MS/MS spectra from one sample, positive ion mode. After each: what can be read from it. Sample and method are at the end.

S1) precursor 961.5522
325.1796 10 C21H25O3+
345.1462 10
427.2498 16 C26H35O5+
445.2586 100 C26H37O6+
446.2635 26
463.2691 36 C26H39O7+
464.2739 10
481.2804 54 C26H41O8+
482.2840 19
961.5505 13 C52H81O16+ precursor
Assignment: Composition C52H81O16+; not identified further. RT = 215 s

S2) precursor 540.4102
87.0441 16 C4H7O2+
89.0604 24 C4H9O2+
103.0384 35 C4H7O3+
133.0839 13
147.0660 10 C6H11O4+
183.2125 9
341.1819 21 C14H29O9+
523.3829 39 C27H55O9+
524.3863 14
540.4136 100 C27H58NO9+ precursor
Assignment: C27H58NO9+; most likely C27H54O9 as [M+NH4]+. No structure assigned. Class: Carboxylic acids and derivatives. RT = 414 s.
Ranked candidates for C27H54O9 [M+NH4]+: CCCCCCCCCCCCCOCCOCCOCCOCCOCCOCCOCC(=O)O, p=0.44; something else, p=0.56

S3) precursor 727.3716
296.1255 33
343.1676 40
416.2014 32
541.2845 36
566.2586 33
584.2769 100 C32H35FN7O3+
585.2773 33
587.2851 33 C31H37N7O5+•
601.3059 45
709.3605 68 C39H46FN8O4+
Assignment: Formula only (level 4): C39H47FN8O5, [M+H]+. RT = 278 s

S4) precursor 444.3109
128.0707 6 C6H10NO2+
271.2104 2
426.3004 100 C27H40NO3+
427.3030 27
428.3153 11
429.3148 3
430.3316 3
444.3132 11 C27H42NO4+ precursor
Assignment: C27H42NO4+; most likely C27H41NO4 as [M+H]+. No structure assigned. RT = 227 s

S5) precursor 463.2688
205.1206 12
325.1827 22
343.1887 16
367.2276 14 C24H31O3+
385.1992 14
409.2375 18 C26H33O4+
427.2440 29
445.2584 100 C26H37O6+
446.2569 13
463.2692 22 C26H39O7+ precursor
Assignment: Composition C26H39O7+; not identified further. RT = 215 s

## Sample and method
Sample origin: Homo sapiens
MS platform: maXis
Study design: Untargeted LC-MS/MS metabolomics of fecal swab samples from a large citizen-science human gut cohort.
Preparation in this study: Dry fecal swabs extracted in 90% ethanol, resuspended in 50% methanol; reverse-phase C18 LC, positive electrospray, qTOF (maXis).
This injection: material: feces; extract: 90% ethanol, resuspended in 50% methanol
Dataset: AmericanGut3K dataset
Keywords: Fecal
